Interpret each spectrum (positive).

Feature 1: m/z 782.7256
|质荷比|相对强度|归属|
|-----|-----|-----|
|146.981|20||
|184.072|58||
|211.205|22|C14H27O+|
|495.441|59|C31H59O4+|
|509.457|365|C32H61O4+|
|523.474|356|C33H63O4+|
|537.487|351|C34H65O4+|
|551.502|56|C35H67O4+|
|723.488|66||
|782.725|999|C48H96NO6+ (precursor)|
What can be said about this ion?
Lipid: TG 45:0 (C48H92O6, [M+NH4]+). Eluted at 10.1 min.

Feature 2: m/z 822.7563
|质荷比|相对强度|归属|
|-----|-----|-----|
|523.473|149|C33H63O4+|
|549.488|558|C35H65O4+|
|551.505|266|C35H67O4+|
|577.520|145|C37H69O4+|
|801.698|65||
|822.756|999|C51H100NO6+ (precursor)|
What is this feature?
Level 3: TG 48:1 | C51H96O6 | [M+NH4]+. Sum composition; the individual chains are not resolved. Eluted at 10.3 min.

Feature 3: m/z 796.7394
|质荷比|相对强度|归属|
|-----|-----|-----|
|132.133|29||
|495.453|85||
|523.437|42||
|523.470|509|C33H63O4+|
|523.507|29|C34H67O3+|
|551.498|211||
|551.520|133||
|796.743|999|C49H98NO6+ (precursor)|
Identity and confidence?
triacylglycerol; TG 46:0; C49H94O6; [M+NH4]+. Only the total of carbons and double bonds is known. Eluted at 10.3 min.

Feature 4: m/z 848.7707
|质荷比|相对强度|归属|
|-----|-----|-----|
|549.488|219|C35H65O4+|
|551.504|233|C35H67O4+|
|575.503|510|C37H67O4+|
|577.518|203|C37H69O4+|
|603.535|33|C39H71O4+|
|796.745|22||
|827.713|233||
|848.770|999|C53H102NO6+ (precursor)|
Annotation?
Lipid: TG 50:2 (C53H98O6, [M+NH4]+). Sum composition; the individual chains are not resolved. Eluted at 10.3 min.

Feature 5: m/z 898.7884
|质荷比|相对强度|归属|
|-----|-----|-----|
|287.238|23|C20H31O+|
|313.271|21||
|551.502|49|C35H67O4+|
|577.519|210|C37H69O4+|
|599.505|50|C39H67O4+|
|625.520|107|C41H69O4+|
|853.728|400|C55H97O6+|
|863.771|39||
|881.760|66|C57H101O6+|
|898.786|999|C57H104NO6+ (precursor)|
Best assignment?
Lipid: TG 54:5 (C57H100O6, [M+NH4]+). Only the total of carbons and double bonds is known. Eluted at 10.3 min.

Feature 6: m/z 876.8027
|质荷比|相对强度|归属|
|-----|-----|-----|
|551.504|27|C35H67O4+|
|575.505|119|C37H67O4+|
|577.519|610|C37H69O4+|
|579.535|100|C37H71O4+|
|603.535|418|C39H71O4+|
|605.550|26|C39H73O4+|
|855.747|53||
|859.776|31|C55H103O6+|
|876.803|999|C55H106NO6+ (precursor)|
What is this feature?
[M+NH4]+ of TG 52:2, C55H102O6 (rule-based lipid annotation). Sum composition; the individual chains are not resolved. Eluted at 10.6 min.

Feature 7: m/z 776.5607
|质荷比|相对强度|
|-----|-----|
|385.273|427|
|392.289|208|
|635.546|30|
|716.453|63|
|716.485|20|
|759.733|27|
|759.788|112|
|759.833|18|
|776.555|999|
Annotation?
The ion is C45H79NO7P+. Eluted at 10.6 min.

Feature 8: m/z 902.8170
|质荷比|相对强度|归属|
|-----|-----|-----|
|577.519|19|C37H69O4+|
|579.533|96|C37H71O4+|
|601.520|139|C39H69O4+|
|603.536|258|C39H71O4+|
|605.552|54|C39H73O4+|
|625.518|16||
|629.551|98|C41H73O4+|
|882.766|278||
|885.792|48|C57H105O6+|
|902.820|999|C57H108NO6+ (precursor)|
Identity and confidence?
Level 3: TG 54:3 | C57H104O6 | [M+NH4]+. Eluted at 10.6 min.

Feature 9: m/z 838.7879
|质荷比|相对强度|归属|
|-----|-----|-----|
|301.141|999||
|551.504|124|C35H67O4+|
|565.518|46|C36H69O4+|
|579.296|177||
|579.537|245|C37H71O4+|
|653.547|54||
|838.791|334|C52H104NO6+ (precursor)|
Annotation?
triacylglycerol; TG 49:0; C52H100O6; [M+NH4]+. Eluted at 10.7 min.

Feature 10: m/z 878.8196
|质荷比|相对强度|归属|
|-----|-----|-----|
|551.505|38|C35H67O4+|
|577.519|456|C37H69O4+|
|579.535|442|C37H71O4+|
|605.551|402|C39H73O4+|
|857.761|105||
|878.818|999|C55H108NO6+ (precursor)|
Best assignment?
Level 3: TG 52:1 | C55H104O6 | [M+NH4]+. Eluted at 10.8 min.

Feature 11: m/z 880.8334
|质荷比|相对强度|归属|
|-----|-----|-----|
|184.073|42||
|579.535|567|C37H71O4+|
|593.550|117|C38H73O4+|
|607.567|209|C39H75O4+|
|663.455|53||
|680.626|31||
|760.585|344||
|880.836|999|C55H110NO6+ (precursor)|
What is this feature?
Lipid: TG 52:0 (C55H106O6, [M+NH4]+). Sum composition; the individual chains are not resolved. Eluted at 11.0 min.

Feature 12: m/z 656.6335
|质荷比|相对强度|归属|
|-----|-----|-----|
|369.352|999|C27H45+|
|371.360|107||
|492.404|41||
|656.632|128|C44H82NO2+ (precursor)|
Best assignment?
[M+NH4]+ of CE 17:0, C44H78O2 (rule-based lipid annotation). Eluted at 11.1 min.

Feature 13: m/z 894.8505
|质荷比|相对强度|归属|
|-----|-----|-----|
|579.536|317|C37H71O4+|
|607.568|611|C39H75O4+|
|661.591|43||
|871.781|268||
|894.852|999|C56H112NO6+ (precursor)|
Best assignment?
Level 3: TG 53:0 | C56H108O6 | [M+NH4]+. Eluted at 11.1 min.

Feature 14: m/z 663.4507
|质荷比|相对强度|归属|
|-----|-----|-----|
|383.141|18|C22H24O4P+|
|439.204|74|C26H32O4P+|
|495.266|261|C30H40O4P+|
|551.328|252|C34H48O4P+|
|607.394|303|C38H56O4P+|
|663.456|999|C42H64O4P+ (precursor)|
What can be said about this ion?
C42H63O4P, seen as [M+H]+. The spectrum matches Tris(2,4-di-tert-butylphenyl)phosphate, CC(C)(C)c1ccc(OP(=O)(Oc2ccc(C(C)(C)C)cc2C(C)(C)C)Oc2ccc(C(C)(C)C)cc2C(C)(C)C)c(C(C)(C)C)c1 (MSI level 2). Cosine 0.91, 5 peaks. Eluted at 11.4 min.

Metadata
Sample origin: Mus musculus
Run details: material: retinal tissue; time: 1 year old; method: QTOF positive mode; sex: female
Data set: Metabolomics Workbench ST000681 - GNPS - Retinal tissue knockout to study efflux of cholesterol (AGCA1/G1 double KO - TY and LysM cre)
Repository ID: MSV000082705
